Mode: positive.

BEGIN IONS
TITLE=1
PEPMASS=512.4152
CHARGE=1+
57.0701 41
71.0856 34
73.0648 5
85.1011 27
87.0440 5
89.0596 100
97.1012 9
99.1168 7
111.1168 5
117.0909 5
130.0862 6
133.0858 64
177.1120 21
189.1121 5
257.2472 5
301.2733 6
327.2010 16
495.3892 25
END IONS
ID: The ion is C26H58NO8+. Class: Organooxygen compounds. Elutes at 6.9 min.
Assigned peaks: 495.3892 C26H55O8+; 327.2010 C14H31O8+; 257.2472 C16H33O2+; 189.1121 C9H17O4+; 177.1120 C8H17O4+; 133.0858 C6H13O3+; 117.0909 C6H13O2+; 111.1168 C8H15+; 99.1168 C7H15+; 97.1012 C7H13+; 89.0596 C4H9O2+; 87.0440 C4H7O2+; 85.1011 C6H13+; 73.0648 C4H9O+; 71.0856 C5H11+; 57.0701 C4H9+

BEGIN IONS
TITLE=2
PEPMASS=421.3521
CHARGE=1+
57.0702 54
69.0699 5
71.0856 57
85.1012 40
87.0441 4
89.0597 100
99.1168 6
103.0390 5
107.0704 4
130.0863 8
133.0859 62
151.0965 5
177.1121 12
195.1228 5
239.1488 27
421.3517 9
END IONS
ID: Level 3: related to the [M+H]+ ion of Laureth-5, CCCCCCCCCCCCOCCOCCOCCOCCOCCO, with +CH2 (+14.0157 Da). 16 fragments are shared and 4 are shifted. Ion C23H49O6+, neutral C23H48O6. Suggests one more CH2 (methylated form or homolog). The link is tentative. Elutes at 7.3 min.
Assigned peaks: 421.3517 C23H49O6+ precursor; 239.1488 C10H23O6+; 195.1228 C8H19O5+; 151.0965 C6H15O4+; 99.1168 C7H15+; 87.0441 C4H7O2+; 85.1012 C6H13+; 71.0856 C5H11+; 69.0699 C5H9+; 57.0702 C4H9+

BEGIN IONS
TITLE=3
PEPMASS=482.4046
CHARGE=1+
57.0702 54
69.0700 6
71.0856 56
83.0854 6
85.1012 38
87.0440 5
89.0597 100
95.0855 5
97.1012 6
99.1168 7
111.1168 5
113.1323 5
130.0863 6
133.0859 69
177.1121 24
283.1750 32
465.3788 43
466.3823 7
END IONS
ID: C25H56NO7+; most likely C25H52O7 as [M+NH4]+. No structure assigned. Class: Organooxygen compounds. Elutes at 7.2 min.
Structure candidates for C25H52O7 [M+NH4]+, most likely first: CCCCCCCCCCCCCOCCOCCOCCOCCOCCOCCO 30%; CC(C)CCCCCCCCCCOCCOCCOCCOCCOCCOCCO 11%; not listed 59%
Assigned peaks: 465.3788 C25H53O7+; 283.1750 C12H27O7+; 113.1323 C8H17+; 111.1168 C8H15+; 99.1168 C7H15+; 97.1012 C7H13+; 95.0855 C7H11+; 87.0440 C4H7O2+; 85.1012 C6H13+; 83.0854 C6H11+; 71.0856 C5H11+; 69.0700 C5H9+; 57.0702 C4H9+

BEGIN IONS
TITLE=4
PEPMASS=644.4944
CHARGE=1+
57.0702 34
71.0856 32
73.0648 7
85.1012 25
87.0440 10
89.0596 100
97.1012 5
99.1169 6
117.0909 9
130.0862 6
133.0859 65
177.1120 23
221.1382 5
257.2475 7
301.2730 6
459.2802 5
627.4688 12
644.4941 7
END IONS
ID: The ion is C32H70NO11+. Class: Organooxygen compounds. Elutes at 7.0 min.
Assigned peaks: 644.4941 C32H70NO11+ precursor; 627.4688 C32H67O11+; 459.2802 C20H43O11+; 301.2730 C18H37O3+; 257.2475 C16H33O2+; 221.1382 C10H21O5+; 177.1120 C8H17O4+; 133.0859 C6H13O3+; 117.0909 C6H13O2+; 99.1169 C7H15+; 97.1012 C7H13+; 89.0596 C4H9O2+; 87.0440 C4H7O2+; 85.1012 C6H13+; 73.0648 C4H9O+; 71.0856 C5H11+; 57.0702 C4H9+

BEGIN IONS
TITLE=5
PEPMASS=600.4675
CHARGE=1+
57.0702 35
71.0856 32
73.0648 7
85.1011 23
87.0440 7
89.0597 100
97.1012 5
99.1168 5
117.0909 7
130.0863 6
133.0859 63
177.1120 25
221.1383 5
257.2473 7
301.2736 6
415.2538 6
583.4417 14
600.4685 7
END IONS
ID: The ion is C30H66NO10+. Class: Organooxygen compounds. Elutes at 6.9 min.
Assigned peaks: 600.4685 C30H66NO10+ precursor; 583.4417 C30H63O10+; 415.2538 C18H39O10+; 301.2736 C18H37O3+; 257.2473 C16H33O2+; 221.1383 C10H21O5+; 177.1120 C8H17O4+; 133.0859 C6H13O3+; 117.0909 C6H13O2+; 99.1168 C7H15+; 97.1012 C7H13+; 89.0597 C4H9O2+; 87.0440 C4H7O2+; 85.1011 C6H13+; 73.0648 C4H9O+; 71.0856 C5H11+; 57.0702 C4H9+

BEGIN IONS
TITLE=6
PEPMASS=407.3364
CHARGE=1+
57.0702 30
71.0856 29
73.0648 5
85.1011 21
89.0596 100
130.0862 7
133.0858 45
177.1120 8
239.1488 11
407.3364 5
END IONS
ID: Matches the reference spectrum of Laureth-5. Formula C22H46O6, ion [M+H]+, structure CCCCCCCCCCCCOCCOCCOCCOCCOCCO. Chain isomers are possible. Compound class: Organic oxygen compounds / Organooxygen compounds. Elutes at 7.3 min.
Assigned peaks: 407.3364 C22H47O6+ precursor; 239.1488 C10H23O6+; 85.1011 C6H13+; 73.0648 C4H9O+; 71.0856 C5H11+; 57.0702 C4H9+

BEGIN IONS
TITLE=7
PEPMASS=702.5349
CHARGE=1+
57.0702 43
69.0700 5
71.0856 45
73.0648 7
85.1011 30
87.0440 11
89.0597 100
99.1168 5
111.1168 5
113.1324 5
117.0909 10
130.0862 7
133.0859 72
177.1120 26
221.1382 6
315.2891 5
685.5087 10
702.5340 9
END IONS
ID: C35H76NO12+; most likely C35H72O12 as [M+NH4]+. No structure assigned. Class: Organooxygen compounds. Elutes at 7.1 min.
Structure candidates for C35H72O12 [M+NH4]+, most likely first: CCCCCCCCCCCCCOCCOCCOCCOCCOCCOCCOCCOCCOCCOCCOCCO 30%; CC(C)CCCCCCCCCCOCCOCCOCCOCCOCCOCCOCCOCCOCCOCCOCCO 8%; not listed 62%
Assigned peaks: 702.5340 C35H76NO12+ precursor; 685.5087 C35H73O12+; 315.2891 C19H39O3+; 221.1382 C10H21O5+; 177.1120 C8H17O4+; 133.0859 C6H13O3+; 117.0909 C6H13O2+; 113.1324 C8H17+; 111.1168 C8H15+; 99.1168 C7H15+; 89.0597 C4H9O2+; 87.0440 C4H7O2+; 85.1011 C6H13+; 73.0648 C4H9O+; 71.0856 C5H11+; 69.0700 C5H9+; 57.0702 C4H9+

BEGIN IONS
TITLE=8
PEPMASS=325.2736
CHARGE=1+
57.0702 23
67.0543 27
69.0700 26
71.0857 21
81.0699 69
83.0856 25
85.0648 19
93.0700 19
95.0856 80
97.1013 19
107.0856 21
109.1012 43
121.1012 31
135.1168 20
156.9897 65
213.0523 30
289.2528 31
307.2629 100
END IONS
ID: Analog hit: FA 16:1 | [M+H-H2O]+ | delta +88.0524 | +C4H8O2. (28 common, 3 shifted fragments) That gives C20H37O3+. The formula is firmer than the structure. Elutes at 6.4 min.
Assigned peaks: 307.2629 C20H35O2+; 135.1168 C10H15+; 121.1012 C9H13+; 109.1012 C8H13+; 107.0856 C8H11+; 97.1013 C7H13+; 95.0856 C7H11+; 93.0700 C7H9+; 85.0648 C5H9O+; 83.0856 C6H11+; 81.0699 C6H9+; 71.0857 C5H11+; 69.0700 C5H9+; 67.0543 C5H7+; 57.0702 C4H9+

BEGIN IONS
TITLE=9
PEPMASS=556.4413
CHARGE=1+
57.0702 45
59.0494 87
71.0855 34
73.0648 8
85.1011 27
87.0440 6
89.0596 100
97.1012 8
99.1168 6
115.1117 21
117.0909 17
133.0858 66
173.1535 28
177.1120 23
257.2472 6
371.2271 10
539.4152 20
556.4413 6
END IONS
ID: The ion is C28H62NO9+. Class: Organooxygen compounds. Elutes at 6.9 min.
Assigned peaks: 556.4413 C28H62NO9+ precursor; 539.4152 C28H59O9+; 371.2271 C16H35O9+; 257.2472 C16H33O2+; 177.1120 C8H17O4+; 173.1535 C10H21O2+; 133.0858 C6H13O3+; 117.0909 C6H13O2+; 115.1117 C7H15O+; 99.1168 C7H15+; 97.1012 C7H13+; 89.0596 C4H9O2+; 87.0440 C4H7O2+; 85.1011 C6H13+; 73.0648 C4H9O+; 71.0855 C5H11+; 59.0494 C3H7O+; 57.0702 C4H9+

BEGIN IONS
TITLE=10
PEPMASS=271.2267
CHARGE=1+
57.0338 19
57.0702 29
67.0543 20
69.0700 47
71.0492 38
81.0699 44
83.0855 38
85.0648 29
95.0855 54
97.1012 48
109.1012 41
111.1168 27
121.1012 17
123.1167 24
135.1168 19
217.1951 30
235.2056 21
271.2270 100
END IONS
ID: The ion is C16H31O3+. Elutes at 6.5 min.
Assigned peaks: 271.2270 C16H31O3+ precursor; 235.2056 C16H27O+; 217.1951 C16H25+; 135.1168 C10H15+; 123.1167 C9H15+; 121.1012 C9H13+; 111.1168 C8H15+; 109.1012 C8H13+; 97.1012 C7H13+; 95.0855 C7H11+; 85.0648 C5H9O+; 83.0855 C6H11+; 81.0699 C6H9+; 71.0492 C4H7O+; 69.0700 C5H9+; 67.0543 C5H7+; 57.0702 C4H9+; 57.0338 C3H5O+

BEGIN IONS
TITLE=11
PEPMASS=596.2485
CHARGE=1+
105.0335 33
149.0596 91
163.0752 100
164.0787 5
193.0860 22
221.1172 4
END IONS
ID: C32H38NO10+; most likely C32H34O10 as [M+NH4]+. No structure assigned. Elutes at 7.2 min.
Assigned peaks: 221.1172 C13H17O3+; 193.0860 C11H13O3+; 163.0752 C10H11O2+; 149.0596 C9H9O2+; 105.0335 C7H5O+

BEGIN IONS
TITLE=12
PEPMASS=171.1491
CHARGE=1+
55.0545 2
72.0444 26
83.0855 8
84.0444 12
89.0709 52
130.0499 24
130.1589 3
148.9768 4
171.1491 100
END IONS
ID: C9H19N2O+; most likely C9H18N2O as [M+H]+. No structure assigned. Elutes at 7.0 min.
Structure candidates for C9H18N2O [M+H]+, most likely first: 3-Cyclohexyl-1,1-dimethylurea, CN(C)C(=O)NC1CCCCC1 14%; not listed 86%
Assigned peaks: 171.1491 C9H19N2O+ precursor; 89.0709 C3H9N2O+; 84.0444 C4H6NO+; 83.0855 C6H11+; 72.0444 C3H6NO+; 55.0545 C4H7+

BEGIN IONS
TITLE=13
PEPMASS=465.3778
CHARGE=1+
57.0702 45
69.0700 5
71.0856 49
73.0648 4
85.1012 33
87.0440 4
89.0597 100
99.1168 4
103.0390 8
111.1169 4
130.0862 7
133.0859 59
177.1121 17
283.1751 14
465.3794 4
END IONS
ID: C25H53O7+; most likely C25H52O7 as [M+H]+. No structure assigned. Class: Organooxygen compounds. Elutes at 7.3 min.
Structure candidates for C25H52O7 [M+H]+, most likely first: CCCCCCCCCCCCCOCCOCCOCCOCCOCCOCCO 30%; CC(C)CCCCCCCCCCOCCOCCOCCOCCOCCOCCO 12%; not listed 58%
Assigned peaks: 465.3794 C25H53O7+ precursor; 283.1751 C12H27O7+; 111.1169 C8H15+; 103.0390 C4H7O3+; 99.1168 C7H15+; 87.0440 C4H7O2+; 85.1012 C6H13+; 73.0648 C4H9O+; 71.0856 C5H11+; 69.0700 C5H9+; 57.0702 C4H9+

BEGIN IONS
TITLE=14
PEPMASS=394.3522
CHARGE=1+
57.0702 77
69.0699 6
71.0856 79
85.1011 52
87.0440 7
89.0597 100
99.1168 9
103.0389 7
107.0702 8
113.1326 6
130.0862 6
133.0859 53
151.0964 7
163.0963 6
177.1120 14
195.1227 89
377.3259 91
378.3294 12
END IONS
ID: C21H48NO5+; most likely C21H44O5 as [M+NH4]+. No structure assigned. Class: Organooxygen compounds. Elutes at 7.2 min.
Structure candidates for C21H44O5 [M+NH4]+, most likely first: 2-[2-[2-(2-tridecoxyethoxy)ethoxy]ethoxy]ethanol, CCCCCCCCCCCCCOCCOCCOCCOCCO 30%; 2-[2-[2-[2-(11-methyldodecoxy)ethoxy]ethoxy]ethoxy]ethanol, CC(C)CCCCCCCCCCOCCOCCOCCOCCO 5%; not listed 65%
Assigned peaks: 377.3259 C21H45O5+; 195.1227 C8H19O5+; 163.0963 C7H15O4+; 151.0964 C6H15O4+; 113.1326 C8H17+; 107.0702 C4H11O3+; 103.0389 C4H7O3+; 99.1168 C7H15+; 87.0440 C4H7O2+; 85.1011 C6H13+; 71.0856 C5H11+; 69.0699 C5H9+; 57.0702 C4H9+

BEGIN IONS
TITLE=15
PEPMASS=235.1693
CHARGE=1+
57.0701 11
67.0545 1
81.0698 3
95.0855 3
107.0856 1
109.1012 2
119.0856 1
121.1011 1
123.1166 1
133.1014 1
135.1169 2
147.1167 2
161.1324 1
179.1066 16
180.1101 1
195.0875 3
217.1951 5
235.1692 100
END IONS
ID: C15H23O2+; most likely C15H22O2 as [M+H]+. No structure assigned. Elutes at 6.5 min.
Structure candidates for C15H22O2 [M+H]+, most likely first: 3,5-Ditert-butyl-4-hydroxybenzaldehyde, CC(C)(C)c1cc(C=O)cc(C(C)(C)C)c1O 12%; 3,5-Di-tert-butylsalicylaldehyde, CC(C)(C)c1cc(C=O)c(O)c(C(C)(C)C)c1 12%; 3,5-Di-tert-butylbenzoic acid, CC(C)(C)c1cc(C(=O)O)cc(C(C)(C)C)c1 4%; not listed 72%
Assigned peaks: 235.1692 C15H23O2+ precursor; 179.1066 C11H15O2+; 161.1324 C12H17+; 147.1167 C11H15+; 135.1169 C10H15+; 133.1014 C10H13+; 123.1166 C9H15+; 121.1011 C9H13+; 119.0856 C9H11+; 109.1012 C8H13+; 107.0856 C8H11+; 95.0855 C7H11+; 81.0698 C6H9+; 67.0545 C5H7+; 57.0701 C4H9+

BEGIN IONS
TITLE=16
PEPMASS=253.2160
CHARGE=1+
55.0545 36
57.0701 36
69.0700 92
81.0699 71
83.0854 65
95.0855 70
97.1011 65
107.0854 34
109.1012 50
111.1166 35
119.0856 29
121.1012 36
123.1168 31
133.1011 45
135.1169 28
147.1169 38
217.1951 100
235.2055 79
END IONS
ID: The ion is C16H29O2+. Class: Fatty Acyls. Elutes at 6.4 min.
Assigned peaks: 235.2055 C16H27O+; 217.1951 C16H25+; 135.1169 C10H15+; 133.1011 C10H13+; 123.1168 C9H15+; 121.1012 C9H13+; 119.0856 C9H11+; 111.1166 C8H15+; 109.1012 C8H13+; 107.0854 C8H11+; 97.1011 C7H13+; 95.0855 C7H11+; 83.0854 C6H11+; 81.0699 C6H9+; 69.0700 C5H9+; 57.0701 C4H9+; 55.0545 C4H7+

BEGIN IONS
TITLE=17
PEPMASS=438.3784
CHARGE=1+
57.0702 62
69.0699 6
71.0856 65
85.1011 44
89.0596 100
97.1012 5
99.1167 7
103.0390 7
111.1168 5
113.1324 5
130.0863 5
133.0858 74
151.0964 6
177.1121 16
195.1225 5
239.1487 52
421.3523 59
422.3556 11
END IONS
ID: C23H52NO6+; most likely C23H48O6 as [M+NH4]+. No structure assigned. Class: Organooxygen compounds. Elutes at 7.2 min.
Structure candidates for C23H48O6 [M+NH4]+, most likely first: 2-[2-[2-[2-(2-tridecoxyethoxy)ethoxy]ethoxy]ethoxy]ethanol, CCCCCCCCCCCCCOCCOCCOCCOCCOCCO 30%; not listed 70%
Assigned peaks: 421.3523 C23H49O6+; 239.1487 C10H23O6+; 195.1225 C8H19O5+; 151.0964 C6H15O4+; 113.1324 C8H17+; 111.1168 C8H15+; 103.0390 C4H7O3+; 99.1167 C7H15+; 97.1012 C7H13+; 85.1011 C6H13+; 71.0856 C5H11+; 69.0699 C5H9+; 57.0702 C4H9+

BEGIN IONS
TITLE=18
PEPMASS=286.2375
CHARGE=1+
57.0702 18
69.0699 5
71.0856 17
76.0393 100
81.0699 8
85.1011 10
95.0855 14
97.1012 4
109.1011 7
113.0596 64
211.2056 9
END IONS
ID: Formula C16H31NO3, ion [M+H]+. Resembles Gly-C14:0 (CCCCCCCCCCCCCC(=O)NCC(=O)O) but not peak for peak; possibly an isomer. The spectrum does not place double bonds or branches. Compound class: Carboxylic acids and derivatives. Elutes at 6.7 min.
Assigned peaks: 109.1011 C8H13+; 97.1012 C7H13+; 95.0855 C7H11+; 85.1011 C6H13+; 81.0699 C6H9+; 76.0393 C2H6NO2+; 71.0856 C5H11+; 69.0699 C5H9+; 57.0702 C4H9+

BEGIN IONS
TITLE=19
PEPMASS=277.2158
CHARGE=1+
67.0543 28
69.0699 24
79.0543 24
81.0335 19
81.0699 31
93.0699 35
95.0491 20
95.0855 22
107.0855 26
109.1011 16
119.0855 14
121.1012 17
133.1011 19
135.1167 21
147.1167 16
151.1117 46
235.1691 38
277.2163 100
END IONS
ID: The ion is C18H29O2+. Elutes at 6.8 min.
Assigned peaks: 277.2163 C18H29O2+ precursor; 235.1691 C15H23O2+; 151.1117 C10H15O+; 147.1167 C11H15+; 135.1167 C10H15+; 133.1011 C10H13+; 121.1012 C9H13+; 119.0855 C9H11+; 109.1011 C8H13+; 107.0855 C8H11+; 95.0855 C7H11+; 95.0491 C6H7O+; 93.0699 C7H9+; 81.0699 C6H9+; 81.0335 C5H5O+; 79.0543 C6H7+; 69.0699 C5H9+; 67.0543 C5H7+

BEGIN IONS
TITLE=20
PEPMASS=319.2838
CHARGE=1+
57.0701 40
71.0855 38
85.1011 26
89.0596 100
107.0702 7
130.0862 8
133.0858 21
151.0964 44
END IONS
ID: C18H38O4, seen as [M+H]+. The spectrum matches Triethylene Glycol Monododecyl Ether, CCCCCCCCCCCCOCCOCCOCCO (MSI level 2). The spectrum does not place double bonds or branches. Elutes at 7.2 min.
Assigned peaks: 151.0964 C6H15O4+; 107.0702 C4H11O3+; 85.1011 C6H13+; 71.0855 C5H11+; 57.0701 C4H9+

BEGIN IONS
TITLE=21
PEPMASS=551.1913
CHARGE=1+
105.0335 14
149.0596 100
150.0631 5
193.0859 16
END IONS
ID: The ion is C30H31O10+. Class: Benzene and substituted derivatives. Elutes at 6.7 min.
Assigned peaks: 193.0859 C11H13O3+; 149.0596 C9H9O2+; 105.0335 C7H5O+

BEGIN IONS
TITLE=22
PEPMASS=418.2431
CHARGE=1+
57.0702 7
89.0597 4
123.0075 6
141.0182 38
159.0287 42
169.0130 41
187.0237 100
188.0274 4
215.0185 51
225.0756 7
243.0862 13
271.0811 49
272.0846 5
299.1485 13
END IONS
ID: C20H36NO8+; most likely C20H32O8 as [M+NH4]+. No structure assigned. Class: Carboxylic acids and derivatives. Elutes at 7.0 min.
Assigned peaks: 299.1485 C15H23O6+; 243.0862 C11H15O6+; 225.0756 C11H13O5+; 215.0185 C8H7O7+; 187.0237 C7H7O6+; 169.0130 C7H5O5+; 159.0287 C6H7O5+; 141.0182 C6H5O4+; 89.0597 C4H9O2+; 57.0702 C4H9+

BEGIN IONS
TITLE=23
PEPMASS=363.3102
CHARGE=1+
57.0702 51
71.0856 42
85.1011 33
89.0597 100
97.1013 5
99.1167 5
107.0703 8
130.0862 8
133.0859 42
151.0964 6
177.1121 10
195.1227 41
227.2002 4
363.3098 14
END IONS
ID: Neutral formula C20H42O5 ([M+H]+); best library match 3,6,9,12-Tetraoxatetracosan-1-ol, SMILES C(CO)OCCOCCOCCOCCCCCCCCCCCC. Chain isomers are possible. Elutes at 7.0 min.
Assigned peaks: 363.3098 C20H43O5+ precursor; 195.1227 C8H19O5+; 151.0964 C6H15O4+; 107.0703 C4H11O3+; 99.1167 C7H15+; 97.1013 C7H13+; 85.1011 C6H13+; 71.0856 C5H11+; 57.0702 C4H9+

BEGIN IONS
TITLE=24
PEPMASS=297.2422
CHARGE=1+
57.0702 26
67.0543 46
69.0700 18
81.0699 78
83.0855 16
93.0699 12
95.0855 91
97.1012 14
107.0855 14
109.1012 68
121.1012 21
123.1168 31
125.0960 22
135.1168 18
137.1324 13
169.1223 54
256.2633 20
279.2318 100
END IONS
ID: The ion is C18H33O3+. Elutes at 7.0 min.
Assigned peaks: 279.2318 C18H31O2+; 169.1223 C10H17O2+; 137.1324 C10H17+; 135.1168 C10H15+; 125.0960 C8H13O+; 123.1168 C9H15+; 121.1012 C9H13+; 109.1012 C8H13+; 107.0855 C8H11+; 97.1012 C7H13+; 95.0855 C7H11+; 93.0699 C7H9+; 83.0855 C6H11+; 81.0699 C6H9+; 69.0700 C5H9+; 67.0543 C5H7+; 57.0702 C4H9+

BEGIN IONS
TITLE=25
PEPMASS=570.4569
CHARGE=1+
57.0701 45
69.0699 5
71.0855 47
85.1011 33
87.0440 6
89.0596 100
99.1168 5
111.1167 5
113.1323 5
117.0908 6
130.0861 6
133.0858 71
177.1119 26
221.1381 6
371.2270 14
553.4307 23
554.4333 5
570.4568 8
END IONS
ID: The ion is C29H64NO9+. Class: Organooxygen compounds. Elutes at 7.2 min.
Assigned peaks: 570.4568 C29H64NO9+ precursor; 553.4307 C29H61O9+; 371.2270 C16H35O9+; 221.1381 C10H21O5+; 177.1119 C8H17O4+; 133.0858 C6H13O3+; 117.0908 C6H13O2+; 113.1323 C8H17+; 111.1167 C8H15+; 99.1168 C7H15+; 89.0596 C4H9O2+; 87.0440 C4H7O2+; 85.1011 C6H13+; 71.0855 C5H11+; 69.0699 C5H9+; 57.0701 C4H9+

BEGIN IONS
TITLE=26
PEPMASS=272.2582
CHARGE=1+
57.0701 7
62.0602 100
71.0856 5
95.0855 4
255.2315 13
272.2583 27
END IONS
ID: Putatively Myristoyl Ethanolamide (C16H33NO2, [M+H]+): CCCCCCCCCCCCCC(=O)NCCO The spectrum does not place double bonds or branches. Class: Organic nitrogen compounds / Organonitrogen compounds. Elutes at 6.7 min.
Assigned peaks: 272.2583 C16H34NO2+ precursor; 95.0855 C7H11+; 71.0856 C5H11+; 62.0602 C2H8NO+; 57.0701 C4H9+

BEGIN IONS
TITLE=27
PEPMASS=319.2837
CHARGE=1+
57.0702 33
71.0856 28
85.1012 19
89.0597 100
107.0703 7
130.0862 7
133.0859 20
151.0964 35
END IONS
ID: Putatively Triethylene Glycol Monododecyl Ether (C18H38O4, [M+H]+): C(CCCC)CCCCCCCOCCOCCOCCO Branching and double-bond position are not determined by this spectrum. Elutes at 6.7 min.
Assigned peaks: 151.0964 C6H15O4+; 107.0703 C4H11O3+; 85.1012 C6H13+; 71.0856 C5H11+; 57.0702 C4H9+

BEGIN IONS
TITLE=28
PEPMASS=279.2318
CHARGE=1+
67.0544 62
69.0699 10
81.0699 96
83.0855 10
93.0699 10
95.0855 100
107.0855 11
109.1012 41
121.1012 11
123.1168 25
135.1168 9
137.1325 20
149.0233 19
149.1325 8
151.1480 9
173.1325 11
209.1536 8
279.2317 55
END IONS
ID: The ion is C18H31O2+. Class: Fatty Acyls. Elutes at 6.5 min.
Assigned peaks: 279.2317 C18H31O2+ precursor; 209.1536 C13H21O2+; 151.1480 C11H19+; 149.1325 C11H17+; 137.1325 C10H17+; 135.1168 C10H15+; 123.1168 C9H15+; 121.1012 C9H13+; 109.1012 C8H13+; 107.0855 C8H11+; 95.0855 C7H11+; 93.0699 C7H9+; 83.0855 C6H11+; 81.0699 C6H9+; 69.0699 C5H9+; 67.0544 C5H7+

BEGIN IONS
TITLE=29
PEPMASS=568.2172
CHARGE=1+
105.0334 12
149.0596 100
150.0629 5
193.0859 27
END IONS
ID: C30H34NO10+; most likely C30H30O10 as [M+NH4]+. No structure assigned. Elutes at 6.7 min.
Structure candidates for C30H30O10 [M+NH4]+, most likely first: O=C(OCCOCCOC(=O)c1ccccc1C(=O)OCCOCCOC(=O)c1ccccc1)c1ccccc1 (in silico) 19%; not listed 81%
Assigned peaks: 193.0859 C11H13O3+; 149.0596 C9H9O2+; 105.0334 C7H5O+

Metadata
Source given for the study: built environment
Acquired on: Q Exactive
Study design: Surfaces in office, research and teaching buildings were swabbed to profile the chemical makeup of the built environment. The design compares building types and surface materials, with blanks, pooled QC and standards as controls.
Sample: material: cloth surface swab; extract: 50% ethanol; setting: office building; method: C18 positive ESI Q Exactive Plus; surface location: couch_Rarmrest
Title: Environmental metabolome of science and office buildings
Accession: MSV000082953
